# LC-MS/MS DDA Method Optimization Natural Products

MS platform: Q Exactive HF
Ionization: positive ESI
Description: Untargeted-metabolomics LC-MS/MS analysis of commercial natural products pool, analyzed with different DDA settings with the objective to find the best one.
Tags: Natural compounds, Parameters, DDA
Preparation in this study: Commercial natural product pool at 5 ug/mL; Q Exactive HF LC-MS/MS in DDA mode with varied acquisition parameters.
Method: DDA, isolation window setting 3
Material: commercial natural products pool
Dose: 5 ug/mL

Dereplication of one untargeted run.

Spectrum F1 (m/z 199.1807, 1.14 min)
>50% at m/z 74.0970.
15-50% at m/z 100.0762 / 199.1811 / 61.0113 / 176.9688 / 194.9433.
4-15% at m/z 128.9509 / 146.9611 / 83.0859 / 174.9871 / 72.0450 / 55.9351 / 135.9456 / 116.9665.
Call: C11H23N2O+; most likely C11H22N2O as [M+H]+. No structure assigned. Likely class: Organic carbonic acids and derivatives. Confidence 0.91.
Possible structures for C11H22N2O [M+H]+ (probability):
3-cyclohexyl-1,1-diethylurea, CCN(CC)C(=O)NC1CCCCC1, p=0.14
something else, p=0.86
Peak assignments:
199.1811: C11H23N2O+ precursor
100.0762: C5H10NO+ (loss of C6H13N)
83.0859: C6H11+
74.0970: C4H12N+
72.0450: C3H6NO+

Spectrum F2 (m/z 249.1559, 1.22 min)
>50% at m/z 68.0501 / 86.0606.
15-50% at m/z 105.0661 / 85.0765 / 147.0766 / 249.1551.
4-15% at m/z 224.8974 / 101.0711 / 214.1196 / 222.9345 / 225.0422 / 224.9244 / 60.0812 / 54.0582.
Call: C9H20N4O4, seen as [M+H]+; assigned to Negamycin, CN(CC(=O)O)NC(=O)CC(N)CC(O)CN. Likely class: Carboxylic acids and derivatives. Confidence 0.93.
Possible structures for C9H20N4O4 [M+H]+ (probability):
Negamycin, CN(CC(=O)O)NC(=O)CC(N)CC(O)CN, p=0.93
something else, p=0.07
Peak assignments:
249.1551: C9H21N4O4+ precursor
214.1196: C9H16N3O3+ (loss of H2O + NH3)
147.0766: C5H11N2O3+ (piece *CC(=O)NN(C)CC(=O)O)
105.0661: C3H9N2O2+
101.0711: C4H9N2O+
86.0606: C4H8NO+
85.0765: C4H9N2+
68.0501: C4H6N+
60.0812: C3H10N+

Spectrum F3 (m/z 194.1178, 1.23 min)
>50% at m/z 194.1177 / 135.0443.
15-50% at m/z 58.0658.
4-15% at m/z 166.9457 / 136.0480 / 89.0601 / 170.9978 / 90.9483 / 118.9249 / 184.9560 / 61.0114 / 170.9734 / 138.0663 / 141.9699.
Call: C11H16NO2+; most likely C11H15NO2 as [M+H]+. No structure assigned. Confidence 0.95.
Possible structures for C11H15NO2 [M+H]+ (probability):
Butyl 4-aminobenzoate, CCCCOC(=O)c1ccc(N)cc1, p=0.10
something else, p=0.90
Peak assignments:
194.1177: C11H16NO2+ precursor
135.0443: C8H7O2+ (loss of C3H9N)
58.0658: C3H8N+

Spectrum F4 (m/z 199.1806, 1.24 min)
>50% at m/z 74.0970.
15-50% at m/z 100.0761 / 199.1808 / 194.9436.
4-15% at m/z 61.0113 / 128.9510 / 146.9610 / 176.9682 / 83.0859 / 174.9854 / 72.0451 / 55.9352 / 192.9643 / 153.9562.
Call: C11H23N2O+; most likely C11H22N2O as [M+H]+. No structure assigned. Likely class: Organic carbonic acids and derivatives. Confidence 0.90.
Possible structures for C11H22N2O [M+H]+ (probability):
3-cyclohexyl-1,1-diethylurea, CCN(CC)C(=O)NC1CCCCC1, p=0.14
something else, p=0.86
Peak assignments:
199.1808: C11H23N2O+ precursor
100.0761: C5H10NO+ (loss of C6H13N)
83.0859: C6H11+
74.0970: C4H12N+
72.0451: C3H6NO+

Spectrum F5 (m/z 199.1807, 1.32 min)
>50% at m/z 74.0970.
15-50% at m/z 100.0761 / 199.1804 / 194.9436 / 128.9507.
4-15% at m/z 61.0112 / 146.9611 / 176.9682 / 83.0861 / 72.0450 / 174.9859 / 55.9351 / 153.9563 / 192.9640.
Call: C11H23N2O+; most likely C11H22N2O as [M+H]+. No structure assigned. Likely class: Organic carbonic acids and derivatives. Confidence 0.93.
Possible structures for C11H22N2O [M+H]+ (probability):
3-cyclohexyl-1,1-diethylurea, CCN(CC)C(=O)NC1CCCCC1, p=0.45
something else, p=0.55
Peak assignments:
199.1804: C11H23N2O+ precursor
100.0761: C5H10NO+ (loss of C6H13N)
83.0861: C6H11+
74.0970: C4H12N+
72.0450: C3H6NO+

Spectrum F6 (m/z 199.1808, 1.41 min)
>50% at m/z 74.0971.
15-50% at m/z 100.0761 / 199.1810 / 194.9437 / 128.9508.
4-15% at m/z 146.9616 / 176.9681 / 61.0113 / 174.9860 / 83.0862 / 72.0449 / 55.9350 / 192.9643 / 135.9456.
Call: C11H23N2O+; most likely C11H22N2O as [M+H]+. No structure assigned. Likely class: Organic carbonic acids and derivatives. Confidence 0.93.
Possible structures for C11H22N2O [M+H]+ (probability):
3-cyclohexyl-1,1-diethylurea, CCN(CC)C(=O)NC1CCCCC1, p=0.45
something else, p=0.55
Peak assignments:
199.1810: C11H23N2O+ precursor
100.0761: C5H10NO+ (loss of C6H13N)
83.0862: C6H11+
74.0971: C4H12N+
72.0449: C3H6NO+

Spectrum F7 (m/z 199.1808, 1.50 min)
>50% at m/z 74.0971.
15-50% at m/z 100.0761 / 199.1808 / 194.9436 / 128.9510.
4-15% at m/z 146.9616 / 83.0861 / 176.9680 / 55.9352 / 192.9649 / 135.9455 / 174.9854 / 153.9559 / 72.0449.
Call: C11H23N2O+; most likely C11H22N2O as [M+H]+. No structure assigned. Likely class: Organic carbonic acids and derivatives. Confidence 0.93.
Possible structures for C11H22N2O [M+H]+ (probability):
3-cyclohexyl-1,1-diethylurea, CCN(CC)C(=O)NC1CCCCC1, p=0.45
something else, p=0.55
Peak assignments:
199.1808: C11H23N2O+ precursor
100.0761: C5H10NO+ (loss of C6H13N)
83.0861: C6H11+
74.0971: C4H12N+
72.0449: C3H6NO+

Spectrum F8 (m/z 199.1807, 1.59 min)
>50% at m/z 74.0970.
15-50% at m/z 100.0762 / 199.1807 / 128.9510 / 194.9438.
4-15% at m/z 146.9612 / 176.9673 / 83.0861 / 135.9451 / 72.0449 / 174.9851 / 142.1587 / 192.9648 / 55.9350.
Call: C11H23N2O+; most likely C11H22N2O as [M+H]+. No structure assigned. Likely class: Organic carbonic acids and derivatives. Confidence 0.94.
Possible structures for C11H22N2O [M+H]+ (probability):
3-cyclohexyl-1,1-diethylurea, CCN(CC)C(=O)NC1CCCCC1, p=0.45
something else, p=0.55
Peak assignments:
199.1807: C11H23N2O+ precursor
142.1587: C9H20N+ (loss of C2H3NO)
100.0762: C5H10NO+ (loss of C6H13N)
83.0861: C6H11+
74.0970: C4H12N+
72.0449: C3H6NO+

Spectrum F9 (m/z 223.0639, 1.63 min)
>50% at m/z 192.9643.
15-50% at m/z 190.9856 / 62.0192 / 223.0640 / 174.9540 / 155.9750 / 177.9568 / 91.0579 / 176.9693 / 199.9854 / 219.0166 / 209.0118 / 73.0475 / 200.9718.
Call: Unassigned.

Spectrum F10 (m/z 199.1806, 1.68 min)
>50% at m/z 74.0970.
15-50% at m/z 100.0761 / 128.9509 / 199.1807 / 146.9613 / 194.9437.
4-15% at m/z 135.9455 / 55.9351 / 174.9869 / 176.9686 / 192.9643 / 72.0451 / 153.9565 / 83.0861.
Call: C11H23N2O+; most likely C11H22N2O as [M+H]+. No structure assigned. Likely class: Organic carbonic acids and derivatives. Confidence 0.93.
Possible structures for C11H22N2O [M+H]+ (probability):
3-cyclohexyl-1,1-diethylurea, CCN(CC)C(=O)NC1CCCCC1, p=0.45
something else, p=0.55
Peak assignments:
199.1807: C11H23N2O+ precursor
100.0761: C5H10NO+ (loss of C6H13N)
83.0861: C6H11+
74.0970: C4H12N+
72.0451: C3H6NO+

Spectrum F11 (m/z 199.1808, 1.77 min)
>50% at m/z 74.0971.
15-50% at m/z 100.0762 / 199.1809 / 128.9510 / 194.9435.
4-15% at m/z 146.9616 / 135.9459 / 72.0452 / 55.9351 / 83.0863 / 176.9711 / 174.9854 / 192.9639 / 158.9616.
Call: C11H23N2O+; most likely C11H22N2O as [M+H]+. No structure assigned. Likely class: Organic carbonic acids and derivatives. Confidence 0.94.
Possible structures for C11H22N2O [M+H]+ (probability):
3-cyclohexyl-1,1-diethylurea, CCN(CC)C(=O)NC1CCCCC1, p=0.45
something else, p=0.55
Peak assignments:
199.1809: C11H23N2O+ precursor
100.0762: C5H10NO+ (loss of C6H13N)
83.0863: C6H11+
74.0971: C4H12N+
72.0452: C3H6NO+

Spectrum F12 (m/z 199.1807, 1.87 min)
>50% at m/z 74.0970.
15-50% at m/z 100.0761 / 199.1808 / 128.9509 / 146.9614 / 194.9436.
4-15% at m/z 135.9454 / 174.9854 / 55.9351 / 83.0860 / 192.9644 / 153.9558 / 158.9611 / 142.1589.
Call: C11H23N2O+; most likely C11H22N2O as [M+H]+. No structure assigned. Likely class: Organic carbonic acids and derivatives. Confidence 0.93.
Possible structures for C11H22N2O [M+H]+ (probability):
3-cyclohexyl-1,1-diethylurea, CCN(CC)C(=O)NC1CCCCC1, p=0.45
something else, p=0.55
Peak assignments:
199.1808: C11H23N2O+ precursor
142.1589: C9H20N+ (loss of C2H3NO)
100.0761: C5H10NO+ (loss of C6H13N)
83.0860: C6H11+
74.0970: C4H12N+

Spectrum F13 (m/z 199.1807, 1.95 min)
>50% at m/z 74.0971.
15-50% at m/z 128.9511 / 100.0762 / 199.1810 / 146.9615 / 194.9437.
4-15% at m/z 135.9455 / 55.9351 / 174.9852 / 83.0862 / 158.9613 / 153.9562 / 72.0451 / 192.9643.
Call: C11H23N2O+; most likely C11H22N2O as [M+H]+. No structure assigned. Likely class: Organic carbonic acids and derivatives. Confidence 0.93.
Possible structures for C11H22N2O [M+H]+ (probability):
3-cyclohexyl-1,1-diethylurea, CCN(CC)C(=O)NC1CCCCC1, p=0.45
something else, p=0.55
Peak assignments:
199.1810: C11H23N2O+ precursor
100.0762: C5H10NO+ (loss of C6H13N)
83.0862: C6H11+
74.0971: C4H12N+
72.0451: C3H6NO+

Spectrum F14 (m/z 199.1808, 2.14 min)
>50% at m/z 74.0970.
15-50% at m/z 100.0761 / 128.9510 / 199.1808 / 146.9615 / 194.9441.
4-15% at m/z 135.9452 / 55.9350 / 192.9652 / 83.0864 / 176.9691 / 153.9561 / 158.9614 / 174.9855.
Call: C11H23N2O+; most likely C11H22N2O as [M+H]+. No structure assigned. Likely class: Organic carbonic acids and derivatives. Confidence 0.93.
Possible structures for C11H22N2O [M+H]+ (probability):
3-cyclohexyl-1,1-diethylurea, CCN(CC)C(=O)NC1CCCCC1, p=0.45
something else, p=0.55
Peak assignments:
199.1808: C11H23N2O+ precursor
100.0761: C5H10NO+ (loss of C6H13N)
83.0864: C6H11+
74.0970: C4H12N+

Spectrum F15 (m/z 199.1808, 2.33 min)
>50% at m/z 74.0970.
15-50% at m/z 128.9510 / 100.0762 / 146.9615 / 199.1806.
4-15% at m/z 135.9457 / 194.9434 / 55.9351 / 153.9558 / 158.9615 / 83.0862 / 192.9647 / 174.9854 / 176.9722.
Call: C11H23N2O+; most likely C11H22N2O as [M+H]+. No structure assigned. Likely class: Organic carbonic acids and derivatives. Confidence 0.93.
Possible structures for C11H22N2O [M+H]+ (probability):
3-cyclohexyl-1,1-diethylurea, CCN(CC)C(=O)NC1CCCCC1, p=0.45
something else, p=0.55
Peak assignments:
199.1806: C11H23N2O+ precursor
100.0762: C5H10NO+ (loss of C6H13N)
83.0862: C6H11+
74.0970: C4H12N+

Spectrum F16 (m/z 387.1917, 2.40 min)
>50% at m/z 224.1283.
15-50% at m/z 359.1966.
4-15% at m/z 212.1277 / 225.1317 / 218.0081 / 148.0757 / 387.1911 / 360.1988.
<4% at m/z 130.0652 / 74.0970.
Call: C21H27N2O5+; most likely C21H26N2O5 as [M+H]+. No structure assigned. Confidence 0.96.
Peak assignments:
387.1911: C21H27N2O5+ precursor
359.1966: C20H27N2O4+ (loss of CO)
224.1283: C12H18NO3+
212.1277: C11H18NO3+
148.0757: C9H10NO+

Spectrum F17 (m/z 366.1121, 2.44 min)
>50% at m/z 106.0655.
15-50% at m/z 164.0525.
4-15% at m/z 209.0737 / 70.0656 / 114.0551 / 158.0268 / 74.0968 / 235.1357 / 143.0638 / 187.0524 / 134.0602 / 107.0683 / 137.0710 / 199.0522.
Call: C16H20N3O5S+; most likely C16H19N3O5S as [M+H]+. No structure assigned. Likely class: Carboxylic acids and derivatives. Confidence 0.94.
Possible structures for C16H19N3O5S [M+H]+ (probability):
CC1=C(C(=O)O)NC(C(NC(=O)C(N)c2ccccc2)C(=O)O)SC1, p=0.24
CC1CSC2C(NC(=O)C(N)c3ccccc3)C(=O)N2C1(O)C(=O)O, p=0.04
something else, p=0.72
Peak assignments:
209.0737: C10H13N2OS+
164.0525: C9H10NS+
158.0268: C6H8NO2S+
143.0638: C6H11N2S+
137.0710: C7H9N2O+
134.0602: C8H8NO+
114.0551: C5H8NO2+
106.0655: C7H8N+
74.0968: C4H12N+
70.0656: C4H8N+

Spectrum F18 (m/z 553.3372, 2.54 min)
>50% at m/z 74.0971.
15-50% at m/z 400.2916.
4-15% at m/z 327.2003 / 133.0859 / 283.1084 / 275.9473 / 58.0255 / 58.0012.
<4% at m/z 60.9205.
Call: Unassigned.

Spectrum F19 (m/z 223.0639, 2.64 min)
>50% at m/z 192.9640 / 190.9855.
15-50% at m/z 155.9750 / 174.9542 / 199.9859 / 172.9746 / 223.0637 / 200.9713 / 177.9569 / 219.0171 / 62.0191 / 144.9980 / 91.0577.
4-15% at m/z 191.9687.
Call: Unknown.

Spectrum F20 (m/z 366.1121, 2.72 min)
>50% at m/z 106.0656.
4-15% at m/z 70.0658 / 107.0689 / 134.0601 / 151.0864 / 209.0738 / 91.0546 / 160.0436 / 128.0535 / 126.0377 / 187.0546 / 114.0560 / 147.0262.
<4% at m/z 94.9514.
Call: C16H20N3O5S+; most likely C16H19N3O5S as [M+H]+. No structure assigned. Likely class: Carboxylic acids and derivatives. Confidence 0.93.
Possible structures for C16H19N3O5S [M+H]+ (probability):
CC1=C(C(=O)O)NC(C(NC(=O)C(N)c2ccccc2)C(=O)O)SC1, p=0.24
CC1CSC2C(NC(=O)C(N)c3ccccc3)C(=O)N2C1(O)C(=O)O, p=0.04
something else, p=0.72
Peak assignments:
209.0738: C10H13N2OS+
160.0436: C6H10NO2S+
151.0864: C8H11N2O+
147.0262: C9H7S+
134.0601: C8H8NO+
128.0535: C6H10NS+
126.0377: C6H8NS+
114.0560: C5H8NO2+
106.0656: C7H8N+
91.0546: C7H7+
70.0658: C4H8N+

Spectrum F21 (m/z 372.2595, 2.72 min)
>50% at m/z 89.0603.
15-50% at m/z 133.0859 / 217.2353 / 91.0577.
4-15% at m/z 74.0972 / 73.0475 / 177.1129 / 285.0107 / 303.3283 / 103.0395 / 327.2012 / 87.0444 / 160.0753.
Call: C16H38NO8+; most likely C16H34O8 as [M+NH4]+. No structure assigned. Likely class: Organooxygen compounds. Confidence 0.94.
Possible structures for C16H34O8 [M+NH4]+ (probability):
CCOCCOCCOCCOCCOCCOCCOCCO, p=0.19
CC(C)(C)OOCCOCCOCCOCCOCCOCCO (in silico), p=0.09
something else, p=0.72
Peak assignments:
327.2012: C14H31O8+ (loss of C2H7N)
177.1129: C8H17O4+
160.0753: C10H10NO+
133.0859: C6H13O3+
103.0395: C4H7O3+
89.0603: C4H9O2+
87.0444: C4H7O2+

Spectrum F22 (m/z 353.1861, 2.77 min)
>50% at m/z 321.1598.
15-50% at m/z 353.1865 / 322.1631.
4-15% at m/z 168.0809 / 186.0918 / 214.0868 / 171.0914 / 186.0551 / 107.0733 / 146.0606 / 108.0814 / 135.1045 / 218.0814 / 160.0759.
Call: C21H25N2O3+; most likely C21H24N2O3 as [M+H]+. No structure assigned. Confidence 0.98.
Possible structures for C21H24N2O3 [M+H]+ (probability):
16-hydroxytabersonine, CCC12C=CCN3CCC4(C(=C(C(=O)OC)C1)Nc1cc(O)ccc14)C32, p=0.07
CCC12CC(C(=O)OC)C3=Nc4ccccc4C34CCN(CC3OC31)C42, p=0.06
something else, p=0.87
Peak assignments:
353.1865: C21H25N2O3+ precursor
321.1598: C20H21N2O2+ (loss of CH4O)
218.0814: C12H12NO3+
214.0868: C13H12NO2+
186.0918: C12H12NO+
186.0551: C11H8NO2+
171.0914: C11H11N2+
168.0809: C12H10N+
160.0759: C10H10NO+
146.0606: C9H8NO+
108.0814: C7H10N+

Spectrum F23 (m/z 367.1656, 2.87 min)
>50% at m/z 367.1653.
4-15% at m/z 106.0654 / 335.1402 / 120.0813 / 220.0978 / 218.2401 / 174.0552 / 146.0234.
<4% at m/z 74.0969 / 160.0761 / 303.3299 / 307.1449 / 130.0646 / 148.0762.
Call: The ion is C21H23N2O4+. Confidence 0.99.
Peak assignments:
367.1653: C21H23N2O4+ precursor
335.1402: C20H19N2O3+ (loss of CH4O)
307.1449: C19H19N2O2+ (loss of C2H4O2)
220.0978: C12H14NO3+
174.0552: C10H8NO2+
160.0761: C10H10NO+
148.0762: C9H10NO+
130.0646: C9H8N+
120.0813: C8H10N+
106.0654: C7H8N+
74.0969: C4H12N+

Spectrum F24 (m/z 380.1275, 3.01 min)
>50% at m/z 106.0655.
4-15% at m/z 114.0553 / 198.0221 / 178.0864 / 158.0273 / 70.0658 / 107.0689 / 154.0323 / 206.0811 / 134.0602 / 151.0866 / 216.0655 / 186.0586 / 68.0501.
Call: C17H22N3O5S+; most likely C17H21N3O5S as [M+H]+. No structure assigned. Likely class: Carboxylic acids and derivatives. Confidence 0.97.
Possible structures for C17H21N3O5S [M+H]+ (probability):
COC(=O)C(NC(=O)C(N)c1ccccc1)C1NC(C(=O)O)=C(C)CS1 (in silico), p=0.07
COC1(NC(=O)C(N)c2ccccc2)C(=O)N2C(C(=O)O)C(C)(C)SC21, p=0.06
something else, p=0.87
Peak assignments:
206.0811: C11H12NO3+
198.0221: C8H8NO3S+
186.0586: C8H12NO2S+
178.0864: C10H12NO2+
158.0273: C6H8NO2S+
154.0323: C7H8NOS+
151.0866: C8H11N2O+
134.0602: C8H8NO+
114.0553: C5H8NO2+
106.0655: C7H8N+
70.0658: C4H8N+
68.0501: C4H6N+

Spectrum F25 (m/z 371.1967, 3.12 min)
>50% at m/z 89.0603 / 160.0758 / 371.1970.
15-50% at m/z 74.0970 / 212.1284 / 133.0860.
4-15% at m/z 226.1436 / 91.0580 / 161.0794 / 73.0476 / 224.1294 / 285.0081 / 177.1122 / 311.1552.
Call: C21H27N2O4+; most likely C21H26N2O4 as [M+H]+. No structure assigned. Confidence 0.97.
Peak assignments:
371.1970: C21H27N2O4+ precursor
226.1436: C12H20NO3+
224.1294: C12H18NO3+
212.1284: C11H18NO3+
160.0758: C10H10NO+
74.0970: C4H12N+

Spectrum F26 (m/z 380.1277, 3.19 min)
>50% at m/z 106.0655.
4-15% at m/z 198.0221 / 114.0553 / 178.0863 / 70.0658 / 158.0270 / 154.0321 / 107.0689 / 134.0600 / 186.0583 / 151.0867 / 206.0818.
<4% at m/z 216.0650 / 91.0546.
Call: C17H22N3O5S+; most likely C17H21N3O5S as [M+H]+. No structure assigned. Likely class: Carboxylic acids and derivatives. Confidence 0.97.
Possible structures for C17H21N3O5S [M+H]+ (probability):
COC(=O)C(NC(=O)C(N)c1ccccc1)C1NC(C(=O)O)=C(C)CS1 (in silico), p=0.07
COC1(NC(=O)C(N)c2ccccc2)C(=O)N2C(C(=O)O)C(C)(C)SC21, p=0.06
something else, p=0.87
Peak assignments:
206.0818: C11H12NO3+
198.0221: C8H8NO3S+
186.0583: C8H12NO2S+
178.0863: C10H12NO2+
158.0270: C6H8NO2S+
154.0321: C7H8NOS+
151.0867: C8H11N2O+
134.0600: C8H8NO+
114.0553: C5H8NO2+
106.0655: C7H8N+
70.0658: C4H8N+

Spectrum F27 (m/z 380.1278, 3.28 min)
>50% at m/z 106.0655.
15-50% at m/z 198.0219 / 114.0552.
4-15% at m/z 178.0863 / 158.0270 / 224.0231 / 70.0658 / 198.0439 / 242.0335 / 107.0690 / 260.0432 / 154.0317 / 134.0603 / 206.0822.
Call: C17H22N3O5S+; most likely C17H21N3O5S as [M+H]+. No structure assigned. Likely class: Carboxylic acids and derivatives. Confidence 0.95.
Possible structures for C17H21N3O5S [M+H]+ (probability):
COC(=O)C(NC(=O)C(N)c1ccccc1)C1NC(C(=O)O)=C(C)CS1 (in silico), p=0.07
COC1(NC(=O)C(N)c2ccccc2)C(=O)N2C(C(=O)O)C(C)(C)SC21, p=0.06
something else, p=0.87
Peak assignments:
206.0822: C11H12NO3+
198.0439: C5H12NO5S+
198.0219: C8H8NO3S+
178.0863: C10H12NO2+
158.0270: C6H8NO2S+
154.0317: C7H8NOS+
134.0603: C8H8NO+
114.0552: C5H8NO2+
106.0655: C7H8N+
70.0658: C4H8N+

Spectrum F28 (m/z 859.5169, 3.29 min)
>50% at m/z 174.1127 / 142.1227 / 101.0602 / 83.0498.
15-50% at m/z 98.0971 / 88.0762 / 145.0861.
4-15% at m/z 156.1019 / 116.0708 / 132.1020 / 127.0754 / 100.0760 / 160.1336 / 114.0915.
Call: The ion is C43H75N2O15+. Likely class: Organooxygen compounds. Confidence 1.00.
Peak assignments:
174.1127: C8H16NO3+
160.1336: C8H18NO2+
156.1019: C8H14NO2+
145.0861: C7H13O3+
142.1227: C8H16NO+
132.1020: C6H14NO2+
127.0754: C7H11O2+
116.0708: C5H10NO2+
114.0915: C6H12NO+
101.0602: C5H9O2+
100.0760: C5H10NO+
98.0971: C6H12N+
88.0762: C4H10NO+
83.0498: C5H7O+

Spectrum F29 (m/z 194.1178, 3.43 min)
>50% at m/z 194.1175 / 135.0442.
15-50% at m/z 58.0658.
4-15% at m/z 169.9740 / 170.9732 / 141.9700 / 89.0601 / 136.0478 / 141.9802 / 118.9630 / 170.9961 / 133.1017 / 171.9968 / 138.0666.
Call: C11H16NO2+; most likely C11H15NO2 as [M+H]+. No structure assigned. Confidence 0.90.
Possible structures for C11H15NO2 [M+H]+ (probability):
CNC(C)Cc1cccc(C(=O)O)c1 (in silico), p=0.06
1,3-Benzodioxolylbutanamine, CCC(N)Cc1ccc2c(c1)OCO2, p=0.05
something else, p=0.89
Peak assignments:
194.1175: C11H16NO2+ precursor
135.0442: C8H7O2+ (loss of C3H9N)
133.1017: C10H13+ (loss of CH3NO2)
58.0658: C3H8N+

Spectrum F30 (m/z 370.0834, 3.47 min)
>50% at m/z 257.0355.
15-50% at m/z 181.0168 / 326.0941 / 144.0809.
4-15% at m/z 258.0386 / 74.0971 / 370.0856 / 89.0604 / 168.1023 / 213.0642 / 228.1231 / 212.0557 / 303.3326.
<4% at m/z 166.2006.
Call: C16H17N3NaO4S+; most likely C16H17N3O4S as [M+Na]+. No structure assigned. Likely class: Lactams. Confidence 0.95.
Peak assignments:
370.0856: C16H17N3NaO4S+ precursor
326.0941: C15H17N3NaO2S+ (loss of CO2)
257.0355: C11H10N2NaO2S+
213.0642: C10H10N2NaO2+
168.1023: C9H14NO2+
144.0809: C10H10N+
74.0971: C4H12N+
